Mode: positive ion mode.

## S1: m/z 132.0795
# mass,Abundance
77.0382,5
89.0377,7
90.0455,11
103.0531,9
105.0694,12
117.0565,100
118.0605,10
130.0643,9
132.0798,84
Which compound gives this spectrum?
Composition C9H10N+; not identified further. Class: Indoles and derivatives. (p = 1.00). RT = 6.4 min.
Peak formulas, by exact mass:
- 132.0798 = C9H10N+ precursor
- 117.0565 = C8H7N+•
- 105.0694 = C8H9+ loss of HCN
- 103.0531 = C8H7+ loss of CH3N
- 90.0455 = C7H6+•
- 89.0377 = C7H5+ loss of C2H5N
- 77.0382 = C6H5+ loss of C3H5N

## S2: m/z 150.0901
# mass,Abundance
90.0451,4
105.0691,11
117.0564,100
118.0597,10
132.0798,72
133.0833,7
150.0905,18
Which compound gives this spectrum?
Likely formula C9H11NO ([M+H]+, ion C9H12NO+). (p = 1.00). RT = 6.4 min.
Peak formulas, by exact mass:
- 150.0905 = C9H12NO+ precursor
- 132.0798 = C9H10N+ loss of H2O
- 117.0564 = C8H7N+•
- 105.0691 = C8H9+ loss of CH3NO
Possible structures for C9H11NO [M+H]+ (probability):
- Cathinone, CC(N)C(=O)c1ccccc1 0.37
- 2-amino-1-(4-methylphenyl)ethanone, Cc1ccc(C(=O)CN)cc1 0.05
- 2-(methylamino)-1-phenylethanone, CNCC(=O)c1ccccc1 0.04
- other 0.54

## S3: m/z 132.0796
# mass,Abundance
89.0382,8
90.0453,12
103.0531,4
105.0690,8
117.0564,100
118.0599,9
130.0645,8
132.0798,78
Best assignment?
Composition C9H10N+; not identified further. Class: Indoles and derivatives. (p = 1.00). RT = 6.4 min.
Peak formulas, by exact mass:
- 132.0798 = C9H10N+ precursor
- 117.0564 = C8H7N+•
- 105.0690 = C8H9+ loss of HCN
- 103.0531 = C8H7+ loss of CH3N
- 90.0453 = C7H6+•
- 89.0382 = C7H5+ loss of C2H5N

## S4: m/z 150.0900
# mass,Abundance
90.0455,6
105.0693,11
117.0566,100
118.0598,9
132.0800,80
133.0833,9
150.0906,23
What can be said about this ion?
Likely formula C9H11NO ([M+H]+, ion C9H12NO+). (p = 1.00). RT = 6.6 min.
Peak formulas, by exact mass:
- 150.0906 = C9H12NO+ precursor
- 132.0800 = C9H10N+ loss of H2O
- 117.0566 = C8H7N+•
- 105.0693 = C8H9+ loss of CH3NO
Possible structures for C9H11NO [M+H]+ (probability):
- Cathinone, CC(N)C(=O)c1ccccc1 0.37
- 2-amino-1-(4-methylphenyl)ethanone, Cc1ccc(C(=O)CN)cc1 0.05
- 2-(methylamino)-1-phenylethanone, CNCC(=O)c1ccccc1 0.04
- other 0.54

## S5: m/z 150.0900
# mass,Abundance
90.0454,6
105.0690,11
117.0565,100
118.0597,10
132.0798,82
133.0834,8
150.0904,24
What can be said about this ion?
Likely formula C9H11NO ([M+H]+, ion C9H12NO+). (p = 1.00). RT = 6.6 min.
Peak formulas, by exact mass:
- 150.0904 = C9H12NO+ precursor
- 132.0798 = C9H10N+ loss of H2O
- 117.0565 = C8H7N+•
- 105.0690 = C8H9+ loss of CH3NO
Possible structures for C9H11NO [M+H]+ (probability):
- Cathinone, CC(N)C(=O)c1ccccc1 0.37
- 2-amino-1-(4-methylphenyl)ethanone, Cc1ccc(C(=O)CN)cc1 0.05
- 2-(methylamino)-1-phenylethanone, CNCC(=O)c1ccccc1 0.04
- other 0.54

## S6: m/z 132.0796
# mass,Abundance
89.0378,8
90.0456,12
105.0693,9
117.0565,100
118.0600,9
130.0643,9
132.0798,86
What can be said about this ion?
Composition C9H10N+; not identified further. (p = 1.00). RT = 6.7 min.
Peak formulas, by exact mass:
- 132.0798 = C9H10N+ precursor
- 117.0565 = C8H7N+•
- 105.0693 = C8H9+ loss of HCN
- 90.0456 = C7H6+•
- 89.0378 = C7H5+ loss of C2H5N

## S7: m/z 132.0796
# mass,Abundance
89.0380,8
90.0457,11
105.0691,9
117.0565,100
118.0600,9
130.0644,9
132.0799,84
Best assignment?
Composition C9H10N+; not identified further. (p = 1.00). RT = 6.7 min.
Peak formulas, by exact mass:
- 132.0799 = C9H10N+ precursor
- 117.0565 = C8H7N+•
- 105.0691 = C8H9+ loss of HCN
- 90.0457 = C7H6+•
- 89.0380 = C7H5+ loss of C2H5N

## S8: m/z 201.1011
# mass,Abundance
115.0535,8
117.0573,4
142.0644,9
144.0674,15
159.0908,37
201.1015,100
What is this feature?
Likely formula C12H12N2O ([M+H]+, ion C12H13N2O+). (p = 0.82). RT = 6.7 min.
Peak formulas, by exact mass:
- 201.1015 = C12H13N2O+ precursor
- 159.0908 = C10H11N2+ loss of C2H2O
- 144.0674 = C9H8N2+•
- 142.0644 = C10H8N+ loss of C2H5NO
- 117.0573 = C8H7N+•
- 115.0535 = C9H7+ loss of C3H6N2O
Possible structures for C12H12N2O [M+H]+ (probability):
- N-(6-methylquinolin-8-yl)acetamide, CC(=O)Nc1cc(C)cc2cccnc12 0.12
- N-(5-aminonaphthalen-1-yl)acetamide, CC(=O)Nc1cccc2c(N)cccc12 0.03
- other 0.85

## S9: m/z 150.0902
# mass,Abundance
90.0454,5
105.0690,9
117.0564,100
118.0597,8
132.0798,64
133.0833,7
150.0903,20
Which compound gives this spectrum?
Likely formula C9H11NO ([M+H]+, ion C9H12NO+). (p = 1.00). RT = 6.9 min.
Peak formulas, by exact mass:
- 150.0903 = C9H12NO+ precursor
- 132.0798 = C9H10N+ loss of H2O
- 117.0564 = C8H7N+•
- 105.0690 = C8H9+ loss of CH3NO
Possible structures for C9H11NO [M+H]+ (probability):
- Cathinone, CC(N)C(=O)c1ccccc1 0.37
- 2-amino-1-(4-methylphenyl)ethanone, Cc1ccc(C(=O)CN)cc1 0.05
- 2-(methylamino)-1-phenylethanone, CNCC(=O)c1ccccc1 0.04
- other 0.54

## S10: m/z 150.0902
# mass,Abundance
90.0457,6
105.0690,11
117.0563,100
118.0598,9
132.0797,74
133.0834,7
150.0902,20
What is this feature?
Likely formula C9H11NO ([M+H]+, ion C9H12NO+). (p = 1.00). RT = 6.9 min.
Peak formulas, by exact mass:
- 150.0902 = C9H12NO+ precursor
- 132.0797 = C9H10N+ loss of H2O
- 117.0563 = C8H7N+•
- 105.0690 = C8H9+ loss of CH3NO
Possible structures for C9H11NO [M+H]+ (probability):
- Cathinone, CC(N)C(=O)c1ccccc1 0.37
- 2-amino-1-(4-methylphenyl)ethanone, Cc1ccc(C(=O)CN)cc1 0.05
- 2-(methylamino)-1-phenylethanone, CNCC(=O)c1ccccc1 0.04
- other 0.54

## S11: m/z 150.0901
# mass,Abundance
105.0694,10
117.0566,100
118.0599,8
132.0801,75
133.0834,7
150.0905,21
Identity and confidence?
Likely formula C9H11NO ([M+H]+, ion C9H12NO+). (p = 1.00). RT = 6.9 min.
Peak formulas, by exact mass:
- 150.0905 = C9H12NO+ precursor
- 132.0801 = C9H10N+ loss of H2O
- 117.0566 = C8H7N+•
- 105.0694 = C8H9+ loss of CH3NO
Possible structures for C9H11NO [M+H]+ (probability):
- Cathinone, CC(N)C(=O)c1ccccc1 0.37
- 2-amino-1-(4-methylphenyl)ethanone, Cc1ccc(C(=O)CN)cc1 0.05
- 2-(methylamino)-1-phenylethanone, CNCC(=O)c1ccccc1 0.04
- other 0.54

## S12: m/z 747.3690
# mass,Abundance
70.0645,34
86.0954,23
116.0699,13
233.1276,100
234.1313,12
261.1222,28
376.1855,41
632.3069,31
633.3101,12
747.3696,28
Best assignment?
Likely formula C39H50N6O9 ([M+H]+, ion C39H51N6O9+). Class: Polypeptides. (p = 0.99). RT = 7.0 min.
Peak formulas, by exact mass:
- 747.3696 = C39H51N6O9+ precursor
- 261.1222 = C14H17N2O3+
- 233.1276 = C13H17N2O2+
- 116.0699 = C5H10NO2+
- 86.0954 = C5H12N+
- 70.0645 = C4H8N+
Possible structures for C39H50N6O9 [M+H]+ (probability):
- CC(C)CC(NC(=O)C(Cc1ccccc1)NC(=O)C1CCC(=O)N1)C(=O)N1CCCC1C(=O)NC(Cc1ccc(O)cc1)C(=O)N1CCCC1C(=O)O (in silico) 0.16
- other 0.84

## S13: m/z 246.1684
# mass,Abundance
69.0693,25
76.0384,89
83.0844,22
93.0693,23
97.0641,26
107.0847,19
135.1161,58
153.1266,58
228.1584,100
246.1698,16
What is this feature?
Level 2: 3-hydroxydecanoyl glycine | C12H23NO4 | [M+H]+ | CCCCCCCC(O)CC(=O)NCC(=O)O Stereochemistry is not determined. RT = 7.0 min.
Peak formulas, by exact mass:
- 246.1698 = C12H24NO4+ precursor
- 228.1584 = C12H22NO3+ loss of H2O
- 153.1266 = C10H17O+ loss of C2H7NO3
- 135.1161 = C10H15+ loss of C2H9NO4
- 107.0847 = C8H11+ loss of C4H13NO4
- 97.0641 = C6H9O+ loss of C6H15NO3
- 93.0693 = C7H9+ loss of C5H15NO4
- 83.0844 = C6H11+ loss of C6H13NO4
- 76.0384 = C2H6NO2+ loss of C10H18O2
- 69.0693 = C5H9+ loss of C7H15NO4

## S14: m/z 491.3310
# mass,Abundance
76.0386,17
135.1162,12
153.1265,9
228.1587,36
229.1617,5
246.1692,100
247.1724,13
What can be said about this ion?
Composition C24H47N2O8+; not identified further. (p = 0.99). RT = 7.0 min.
Peak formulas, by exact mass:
- 246.1692 = C12H24NO4+
- 228.1587 = C12H22NO3+
- 153.1265 = C10H17O+
- 135.1162 = C10H15+
- 76.0386 = C2H6NO2+

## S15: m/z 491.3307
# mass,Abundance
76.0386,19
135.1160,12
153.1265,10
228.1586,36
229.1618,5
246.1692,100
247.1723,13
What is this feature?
Composition C24H47N2O8+; not identified further. Class: Carboxylic acids and derivatives. (p = 0.99). RT = 7.1 min.
Peak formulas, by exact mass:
- 246.1692 = C12H24NO4+
- 228.1586 = C12H22NO3+
- 153.1265 = C10H17O+
- 135.1160 = C10H15+
- 76.0386 = C2H6NO2+

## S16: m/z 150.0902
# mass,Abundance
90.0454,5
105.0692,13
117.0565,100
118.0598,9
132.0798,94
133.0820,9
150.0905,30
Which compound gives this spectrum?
Likely formula C9H11NO ([M+H]+, ion C9H12NO+). (p = 1.00). RT = 7.1 min.
Peak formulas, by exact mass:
- 150.0905 = C9H12NO+ precursor
- 132.0798 = C9H10N+ loss of H2O
- 117.0565 = C8H7N+•
- 105.0692 = C8H9+ loss of CH3NO
Possible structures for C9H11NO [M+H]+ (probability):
- Cathinone, CC(N)C(=O)c1ccccc1 0.37
- 2-amino-1-(4-methylphenyl)ethanone, Cc1ccc(C(=O)CN)cc1 0.05
- 2-(methylamino)-1-phenylethanone, CNCC(=O)c1ccccc1 0.04
- other 0.54

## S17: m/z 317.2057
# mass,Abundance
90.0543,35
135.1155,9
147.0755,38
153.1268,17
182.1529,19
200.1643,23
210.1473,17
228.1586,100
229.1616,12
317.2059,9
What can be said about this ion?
Likely formula C15H28N2O5 ([M+H]+, ion C15H29N2O5+). (p = 1.00). RT = 7.1 min.
Peak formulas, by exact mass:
- 317.2059 = C15H29N2O5+ precursor
- 228.1586 = C12H22NO3+ loss of C3H7NO2
- 210.1473 = C12H20NO2+ loss of C3H9NO3
- 200.1643 = C11H22NO2+ loss of C4H7NO3
- 182.1529 = C11H20NO+ loss of C4H9NO4
- 153.1268 = C10H17O+ loss of C5H12N2O4
- 147.0755 = C5H11N2O3+ loss of C10H18O2
- 135.1155 = C10H15+ loss of C5H14N2O5
- 90.0543 = C3H8NO2+
Possible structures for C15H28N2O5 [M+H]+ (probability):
- CCCCCCCC(O)CC(=O)NCC(=O)NC(C)C(=O)O (in silico) 0.21
- other 0.79

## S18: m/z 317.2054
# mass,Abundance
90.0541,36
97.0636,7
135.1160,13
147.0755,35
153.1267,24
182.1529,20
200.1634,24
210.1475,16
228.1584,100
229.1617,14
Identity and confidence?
Likely formula C15H28N2O5 ([M+H]+, ion C15H29N2O5+). (p = 1.00). RT = 7.1 min.
Peak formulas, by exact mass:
- 228.1584 = C12H22NO3+ loss of C3H7NO2
- 210.1475 = C12H20NO2+ loss of C3H9NO3
- 200.1634 = C11H22NO2+ loss of C4H7NO3
- 182.1529 = C11H20NO+ loss of C4H9NO4
- 153.1267 = C10H17O+ loss of C5H12N2O4
- 147.0755 = C5H11N2O3+ loss of C10H18O2
- 135.1160 = C10H15+ loss of C5H14N2O5
- 97.0636 = C6H9O+
- 90.0541 = C3H8NO2+
Possible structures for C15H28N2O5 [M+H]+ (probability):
- CCCCCCCC(O)CC(=O)NCC(=O)NC(C)C(=O)O (in silico) 0.21
- other 0.79

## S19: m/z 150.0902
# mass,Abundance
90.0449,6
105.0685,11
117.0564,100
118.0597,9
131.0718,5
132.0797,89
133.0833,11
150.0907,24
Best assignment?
Likely formula C9H11NO ([M+H]+, ion C9H12NO+). (p = 1.00). RT = 7.2 min.
Peak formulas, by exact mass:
- 150.0907 = C9H12NO+ precursor
- 132.0797 = C9H10N+ loss of H2O
- 117.0564 = C8H7N+•
- 105.0685 = C8H9+ loss of CH3NO
Possible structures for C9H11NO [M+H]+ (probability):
- Cathinone, CC(N)C(=O)c1ccccc1 0.37
- 2-amino-1-(4-methylphenyl)ethanone, Cc1ccc(C(=O)CN)cc1 0.05
- 2-(methylamino)-1-phenylethanone, CNCC(=O)c1ccccc1 0.04
- other 0.54

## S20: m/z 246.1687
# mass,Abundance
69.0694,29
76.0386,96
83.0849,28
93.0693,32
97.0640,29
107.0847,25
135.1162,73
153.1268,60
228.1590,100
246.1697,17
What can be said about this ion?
3-hydroxydecanoyl glycine, C12H23NO4, [M+H]+, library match (level 2). SMILES CCCCCCCC(O)CC(=O)NCC(=O)O. RT = 7.2 min.
Peak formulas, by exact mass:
- 246.1697 = C12H24NO4+ precursor
- 228.1590 = C12H22NO3+ loss of H2O
- 153.1268 = C10H17O+ loss of C2H7NO3
- 135.1162 = C10H15+ loss of C2H9NO4
- 107.0847 = C8H11+ loss of C4H13NO4
- 97.0640 = C6H9O+ loss of C6H15NO3
- 93.0693 = C7H9+ loss of C5H15NO4
- 83.0849 = C6H11+ loss of C6H13NO4
- 76.0386 = C2H6NO2+ loss of C10H18O2
- 69.0694 = C5H9+ loss of C7H15NO4

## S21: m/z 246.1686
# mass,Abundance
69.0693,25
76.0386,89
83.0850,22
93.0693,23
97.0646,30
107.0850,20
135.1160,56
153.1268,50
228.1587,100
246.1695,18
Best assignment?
C12H23NO4, seen as [M+H]+. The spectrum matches 3-hydroxydecanoyl glycine, OC(CCCCCCC)CC(=O)NCC(=O)O (MSI level 2). RT = 7.3 min.
Peak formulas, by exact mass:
- 246.1695 = C12H24NO4+ precursor
- 228.1587 = C12H22NO3+ loss of H2O
- 153.1268 = C10H17O+ loss of C2H7NO3
- 135.1160 = C10H15+ loss of C2H9NO4
- 107.0850 = C8H11+ loss of C4H13NO4
- 97.0646 = C6H9O+ loss of C6H15NO3
- 93.0693 = C7H9+ loss of C5H15NO4
- 83.0850 = C6H11+ loss of C6H13NO4
- 76.0386 = C2H6NO2+ loss of C10H18O2
- 69.0693 = C5H9+ loss of C7H15NO4

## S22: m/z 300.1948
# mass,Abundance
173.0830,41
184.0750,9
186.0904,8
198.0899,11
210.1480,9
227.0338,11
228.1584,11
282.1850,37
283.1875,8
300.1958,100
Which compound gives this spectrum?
Likely formula C19H25NO2 ([M+H]+, ion C19H26NO2+). Class: Quinolines and derivatives. (p = 0.95). RT = 7.3 min.
Peak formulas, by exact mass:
- 300.1958 = C19H26NO2+ precursor
- 282.1850 = C19H24NO+ loss of H2O
- 210.1480 = C12H20NO2+ loss of C7H6
- 198.0899 = C13H12NO+ loss of C6H14O
- 186.0904 = C12H12NO+ loss of C7H14O
- 184.0750 = C12H10NO+ loss of C7H16O
- 173.0830 = C11H11NO+•
Possible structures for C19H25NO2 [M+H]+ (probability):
- 1-hydroxy-3-methyl-2-[(E)-non-2-enyl]quinolin-4-one, CCCCCCC=CCc1c(C)c(=O)c2ccccc2n1O 0.29
- 2-[(E)-1-hydroxynon-2-enyl]-3-methyl-1H-quinolin-4-one, CCCCCCC=CC(O)c1[nH]c2ccccc2c(=O)c1C 0.08
- other 0.63

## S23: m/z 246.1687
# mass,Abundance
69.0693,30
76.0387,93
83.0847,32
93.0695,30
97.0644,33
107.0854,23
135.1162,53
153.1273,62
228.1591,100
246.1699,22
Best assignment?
[M+H]+, C12H23NO4, CCCCCCCC(O)CC(=O)NCC(=O)O, 3-hydroxydecanoyl glycine [level 2]. RT = 7.3 min.
Peak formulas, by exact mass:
- 246.1699 = C12H24NO4+ precursor
- 228.1591 = C12H22NO3+ loss of H2O
- 153.1273 = C10H17O+ loss of C2H7NO3
- 135.1162 = C10H15+ loss of C2H9NO4
- 107.0854 = C8H11+ loss of C4H13NO4
- 97.0644 = C6H9O+ loss of C6H15NO3
- 93.0695 = C7H9+ loss of C5H15NO4
- 83.0847 = C6H11+ loss of C6H13NO4
- 76.0387 = C2H6NO2+ loss of C10H18O2
- 69.0693 = C5H9+ loss of C7H15NO4

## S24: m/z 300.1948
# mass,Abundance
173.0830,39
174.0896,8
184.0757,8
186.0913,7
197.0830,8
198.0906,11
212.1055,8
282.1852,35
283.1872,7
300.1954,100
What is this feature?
Likely formula C19H25NO2 ([M+H]+, ion C19H26NO2+). (p = 0.98). RT = 7.3 min.
Peak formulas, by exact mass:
- 300.1954 = C19H26NO2+ precursor
- 282.1852 = C19H24NO+ loss of H2O
- 212.1055 = C14H14NO+ loss of C5H12O
- 198.0906 = C13H12NO+ loss of C6H14O
- 197.0830 = C13H11NO+•
- 186.0913 = C12H12NO+ loss of C7H14O
- 184.0757 = C12H10NO+ loss of C7H16O
- 174.0896 = C11H12NO+ loss of C8H14O
- 173.0830 = C11H11NO+•
Possible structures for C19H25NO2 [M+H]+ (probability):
- 1-hydroxy-3-methyl-2-[(E)-non-2-enyl]quinolin-4-one, CCCCCCC=CCc1c(C)c(=O)c2ccccc2n1O 0.29
- 2-[(E)-1-hydroxynon-2-enyl]-3-methyl-1H-quinolin-4-one, CCCCCCC=CC(O)c1[nH]c2ccccc2c(=O)c1C 0.08
- other 0.63

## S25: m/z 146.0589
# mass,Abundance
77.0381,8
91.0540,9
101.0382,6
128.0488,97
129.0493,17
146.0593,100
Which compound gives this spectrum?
Composition C9H8NO+; not identified further. (p = 1.00). RT = 7.3 min.
Peak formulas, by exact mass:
- 146.0593 = C9H8NO+ precursor
- 128.0488 = C9H6N+ loss of H2O
- 101.0382 = C8H5+ loss of CH3NO
- 91.0540 = C7H7+ loss of C2HNO
- 77.0381 = C6H5+ loss of C3H3NO

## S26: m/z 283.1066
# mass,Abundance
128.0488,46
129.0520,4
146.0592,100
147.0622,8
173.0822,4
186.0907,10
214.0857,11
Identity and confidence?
Likely formula C16H14N2O3 ([M+H]+, ion C16H15N2O3+). (p = 0.86). RT = 7.3 min.
Peak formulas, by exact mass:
- 214.0857 = C13H12NO2+ loss of C3H3NO
- 186.0907 = C12H12NO+ loss of C4H3NO2
- 146.0592 = C9H8NO+ loss of C7H7NO2
- 128.0488 = C9H6N+ loss of C7H9NO3

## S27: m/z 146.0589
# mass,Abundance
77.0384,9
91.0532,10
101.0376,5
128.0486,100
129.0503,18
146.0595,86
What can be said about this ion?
Composition C9H8NO+; not identified further. (p = 1.00). RT = 7.3 min.
Peak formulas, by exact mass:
- 146.0595 = C9H8NO+ precursor
- 128.0486 = C9H6N+ loss of H2O
- 101.0376 = C8H5+ loss of CH3NO
- 91.0532 = C7H7+ loss of C2HNO
- 77.0384 = C6H5+ loss of C3H3NO

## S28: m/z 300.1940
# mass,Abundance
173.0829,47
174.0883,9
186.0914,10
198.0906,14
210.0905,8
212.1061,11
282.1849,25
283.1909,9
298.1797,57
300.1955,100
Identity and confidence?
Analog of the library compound (CCCCCCCCCc1c(C)c(O)c2ccccc2[n+]1[O-]); mass difference -2.0157, -H2. So [M+H]+ of C19H25NO2. The link is tentative. RT = 7.5 min.
Peak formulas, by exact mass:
- 300.1955 = C19H26NO2+ precursor
- 282.1849 = C19H24NO+ loss of H2O
- 212.1061 = C14H14NO+ loss of C5H12O
- 198.0906 = C13H12NO+ loss of C6H14O
- 186.0914 = C12H12NO+ loss of C7H14O
- 173.0829 = C11H11NO+•

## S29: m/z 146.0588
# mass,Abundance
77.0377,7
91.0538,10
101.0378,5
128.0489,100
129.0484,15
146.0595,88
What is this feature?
Composition C9H8NO+; not identified further. Class: Isoquinolines and derivatives. (p = 1.00). RT = 7.5 min.
Peak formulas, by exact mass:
- 146.0595 = C9H8NO+ precursor
- 128.0489 = C9H6N+ loss of H2O
- 101.0378 = C8H5+ loss of CH3NO
- 91.0538 = C7H7+ loss of C2HNO
- 77.0377 = C6H5+ loss of C3H3NO

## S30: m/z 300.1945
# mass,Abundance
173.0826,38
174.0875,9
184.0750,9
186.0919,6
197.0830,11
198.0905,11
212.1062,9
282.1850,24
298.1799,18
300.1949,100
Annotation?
Likely formula C19H25NO2 ([M+H]+, ion C19H26NO2+). (p = 0.94). RT = 7.5 min.
Peak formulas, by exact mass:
- 300.1949 = C19H26NO2+ precursor
- 282.1850 = C19H24NO+ loss of H2O
- 212.1062 = C14H14NO+ loss of C5H12O
- 198.0905 = C13H12NO+ loss of C6H14O
- 197.0830 = C13H11NO+•
- 184.0750 = C12H10NO+ loss of C7H16O
- 173.0826 = C11H11NO+•
Possible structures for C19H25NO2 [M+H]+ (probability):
- CCCCCCC=CCc1c(C)c(O)c2ccccc2[n+]1[O-] 0.15
- 2-[(E)-1-hydroxynon-2-enyl]-3-methyl-1H-quinolin-4-one, CCCCCCC=CC(O)c1[nH]c2ccccc2c(=O)c1C 0.06
- CCCCCCC1OC1Cc1[nH]c2ccccc2c(=O)c1C (in silico) 0.03
- CCCCCCCC(=O)Cc1[nH]c2ccccc2c(=O)c1C (in silico) 0.03
- other 0.73

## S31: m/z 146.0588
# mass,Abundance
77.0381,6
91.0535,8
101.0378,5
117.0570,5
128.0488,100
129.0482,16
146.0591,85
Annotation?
Composition C9H8NO+; not identified further. (p = 1.00). RT = 7.6 min.
Peak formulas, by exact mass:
- 146.0591 = C9H8NO+ precursor
- 128.0488 = C9H6N+ loss of H2O
- 101.0378 = C8H5+ loss of CH3NO
- 91.0535 = C7H7+ loss of C2HNO
- 77.0381 = C6H5+ loss of C3H3NO

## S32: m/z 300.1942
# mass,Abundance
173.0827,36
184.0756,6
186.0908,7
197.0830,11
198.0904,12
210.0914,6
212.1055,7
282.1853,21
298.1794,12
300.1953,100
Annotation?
Likely formula C19H25NO2 ([M+H]+, ion C19H26NO2+). (p = 0.99). RT = 7.6 min.
Peak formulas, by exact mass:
- 300.1953 = C19H26NO2+ precursor
- 282.1853 = C19H24NO+ loss of H2O
- 212.1055 = C14H14NO+ loss of C5H12O
- 198.0904 = C13H12NO+ loss of C6H14O
- 197.0830 = C13H11NO+•
- 186.0908 = C12H12NO+ loss of C7H14O
- 184.0756 = C12H10NO+ loss of C7H16O
- 173.0827 = C11H11NO+•
Possible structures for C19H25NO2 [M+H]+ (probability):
- 1-hydroxy-3-methyl-2-[(E)-non-2-enyl]quinolin-4-one, CCCCCCC=CCc1c(C)c(=O)c2ccccc2n1O 0.29
- 2-[(E)-1-hydroxynon-2-enyl]-3-methyl-1H-quinolin-4-one, CCCCCCC=CC(O)c1[nH]c2ccccc2c(=O)c1C 0.08
- other 0.63

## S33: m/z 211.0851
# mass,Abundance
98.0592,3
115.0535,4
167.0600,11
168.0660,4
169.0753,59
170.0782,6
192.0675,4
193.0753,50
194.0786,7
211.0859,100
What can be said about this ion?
Level 2: 1-acetyl beta carboline | C13H10N2O | [M+H]+ | CC(=O)c1nccc2c1[nH]c1ccccc12. RT = 7.6 min.
Peak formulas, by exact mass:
- 211.0859 = C13H11N2O+ precursor
- 193.0753 = C13H9N2+ loss of H2O
- 169.0753 = C11H9N2+ loss of C2H2O
- 167.0600 = C11H7N2+ loss of C2H4O

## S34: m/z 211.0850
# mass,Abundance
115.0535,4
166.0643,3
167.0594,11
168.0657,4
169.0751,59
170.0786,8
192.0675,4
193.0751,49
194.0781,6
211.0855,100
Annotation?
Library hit: 1-acetyl beta carboline; C13H10N2O; [M+H]+; CC(=O)c1nccc2c1[nH]c1ccccc12. RT = 7.6 min.
Peak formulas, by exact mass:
- 211.0855 = C13H11N2O+ precursor
- 193.0751 = C13H9N2+ loss of H2O
- 169.0751 = C11H9N2+ loss of C2H2O
- 167.0594 = C11H7N2+ loss of C2H4O
- 166.0643 = C12H8N+ loss of CH3NO

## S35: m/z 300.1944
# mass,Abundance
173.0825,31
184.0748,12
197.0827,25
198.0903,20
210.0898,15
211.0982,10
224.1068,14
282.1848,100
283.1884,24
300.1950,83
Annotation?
Likely formula C19H25NO2 ([M+H]+, ion C19H26NO2+). Class: Quinolines and derivatives. (p = 0.95). RT = 7.8 min.
Peak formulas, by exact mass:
- 300.1950 = C19H26NO2+ precursor
- 282.1848 = C19H24NO+ loss of H2O
- 211.0982 = C14H13NO+•
- 198.0903 = C13H12NO+ loss of C6H14O
- 197.0827 = C13H11NO+•
- 184.0748 = C12H10NO+ loss of C7H16O
- 173.0825 = C11H11NO+•
Possible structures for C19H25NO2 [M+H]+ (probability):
- 1-hydroxy-3-methyl-2-[(E)-non-2-enyl]quinolin-4-one, CCCCCCC=CCc1c(C)c(=O)c2ccccc2n1O 0.30
- 2-[(E)-1-hydroxynon-2-enyl]-3-methyl-1H-quinolin-4-one, CCCCCCC=CC(O)c1[nH]c2ccccc2c(=O)c1C 0.12
- other 0.58

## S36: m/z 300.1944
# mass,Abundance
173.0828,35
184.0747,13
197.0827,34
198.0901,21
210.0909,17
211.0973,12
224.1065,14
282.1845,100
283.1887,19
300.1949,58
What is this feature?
Likely formula C19H25NO2 ([M+H]+, ion C19H26NO2+). Class: Quinolines and derivatives. (p = 0.95). RT = 7.8 min.
Peak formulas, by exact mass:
- 300.1949 = C19H26NO2+ precursor
- 282.1845 = C19H24NO+ loss of H2O
- 211.0973 = C14H13NO+•
- 198.0901 = C13H12NO+ loss of C6H14O
- 197.0827 = C13H11NO+•
- 184.0747 = C12H10NO+ loss of C7H16O
- 173.0828 = C11H11NO+•
Possible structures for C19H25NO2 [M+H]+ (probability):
- 1-hydroxy-3-methyl-2-[(E)-non-2-enyl]quinolin-4-one, CCCCCCC=CCc1c(C)c(=O)c2ccccc2n1O 0.30
- 2-[(E)-1-hydroxynon-2-enyl]-3-methyl-1H-quinolin-4-one, CCCCCCC=CC(O)c1[nH]c2ccccc2c(=O)c1C 0.12
- other 0.58

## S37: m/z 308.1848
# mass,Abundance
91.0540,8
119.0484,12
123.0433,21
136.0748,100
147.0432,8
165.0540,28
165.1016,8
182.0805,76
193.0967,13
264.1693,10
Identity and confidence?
Neutral formula C17H25NO4 ([M+H]+); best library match Tyr-C8:0, SMILES CCCCCCCC(=O)NC(Cc1ccc(O)cc1)C(=O)O. RT = 8.1 min.
Peak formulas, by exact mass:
- 182.0805 = C9H12NO3+ loss of C8H14O
- 165.0540 = C9H9O3+ loss of C8H17NO
- 147.0432 = C9H7O2+ loss of C8H19NO2
- 136.0748 = C8H10NO+ tyrosine immonium
- 123.0433 = C7H7O2+ loss of C10H19NO2
- 119.0484 = C8H7O+ loss of C9H19NO3
- 91.0540 = C7H7+ benzyl/tropylium

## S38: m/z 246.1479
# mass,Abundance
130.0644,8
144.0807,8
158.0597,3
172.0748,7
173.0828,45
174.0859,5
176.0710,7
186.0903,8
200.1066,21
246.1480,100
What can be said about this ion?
Composition C15H20NO2+; not identified further. (p = 1.00). RT = 8.1 min.
Peak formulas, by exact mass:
- 246.1480 = C15H20NO2+ precursor
- 200.1066 = C13H14NO+ loss of C2H6O
- 186.0903 = C12H12NO+ loss of C3H8O
- 173.0828 = C11H11NO+•
- 172.0748 = C11H10NO+ loss of C4H10O
- 158.0597 = C10H8NO+ loss of C5H12O
- 144.0807 = C10H10N+ loss of C5H10O2
- 130.0644 = C9H8N+ loss of C6H12O2

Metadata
Species: Burkholderia
MS platform: impact
Strain: Burkholderia thailandensis E264
Extract: ethyl acetate
Medium: LB
Time: 48 h
Title: Burkholderia trimethoprim LB
Accession: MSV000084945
